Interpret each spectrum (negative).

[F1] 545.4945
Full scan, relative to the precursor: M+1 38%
++++ [>60%]: m/z 501.506 [C35H65O-]
+++ [25-60%]: m/z 502.506; 503.488; 545.496 [precursor]
++ [5-25%]: m/z 504.484
+ [<5%]: m/z 387.356; 461.485; 504.516
Assignment: Ion C36H65O3-, likely [M-H]- of C36H66O3; structure open. Class: Pyrans. Eluted at 6.6 min. Energy setting: 20.
Ranked candidates for C36H66O3 [M-H]-: CCCCCCCCCCCCCCCCCCCCCCCCCCCCCCCc1cc(O)cc(=O)o1 (in silico), p=12% | something else, p=88%

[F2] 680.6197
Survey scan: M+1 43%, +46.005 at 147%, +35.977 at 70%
++++ [>60%]: m/z 680.621 [precursor]
+++ [25-60%]: m/z 337.349 [C23H45O-]; 383.352 [C24H47O3-]
++ [5-25%]: m/z 223.212; 253.211; 265.214; 378.370; 382.368 [C24H48NO2-]; 384.359; 426.395 [C26H52NO3-]; 438.394 [C27H52NO3-]
+ [<5%]: m/z 338.345; 365.341 [C24H45O2-]; 408.388
Assignment: Lipid Cer 42:1;O4 (C42H83NO5, [M-H]-); chains and positions are not fixed. This ion alone may not settle the call. Eluted at 5.7 min. Energy setting: 20.

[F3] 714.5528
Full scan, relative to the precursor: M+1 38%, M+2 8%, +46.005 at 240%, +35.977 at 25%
++++ [>60%]: m/z 714.555 [precursor]
+++ [25-60%]: m/z 101.023 [C4H5O3-]; 534.491 [C34H64NO3-]; 552.504
++ [5-25%]: m/z 113.024 [C5H5O3-]; 119.039; 143.033; 179.056 [C6H11O6-]; 225.223 [C15H29O-]; 280.267; 535.488 [C38H63O-]; 553.504
+ [<5%]: m/z 271.226 [C16H31O3-]; 536.499
Assignment: Ion C40H76NO9-, likely [M-H]- of C40H77NO9; structure open. Class: Sphingolipids. Eluted at 3.9 min. Energy setting: 20.

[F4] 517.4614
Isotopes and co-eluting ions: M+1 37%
++++ [>60%]: m/z 473.473 [C33H61O-]
+++ [25-60%]: m/z 474.470; 475.450 [C32H59O2-]; 517.456 [precursor]
++ [5-25%]: m/z 475.486; 476.457
+ [<5%]: m/z 433.443
Assignment: Ion C34H61O3-, likely [M-H]- of C34H62O3; structure open. Class: Pyrans. Eluted at 6.0 min. Energy setting: 20.
Ranked candidates for C34H62O3 [M-H]-: CCCCCCCCCCCCCCCCCCCCCCCCCCCCCc1cc(O)cc(=O)o1 (in silico), p=13% | CCCCCCCCCCCCCCCCCCCCCCCCCCC(C)Cc1cc(O)cc(=O)o1 (in silico), p=3% | something else, p=84%

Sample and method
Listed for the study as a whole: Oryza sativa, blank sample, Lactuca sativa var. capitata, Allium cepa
MS platform: Waters Xevo G2 Q-Tof
Run details: organism: Helianthus annuus; cultivar: Coconut ice; growth med: soil (promix and vermiculite)
Dataset: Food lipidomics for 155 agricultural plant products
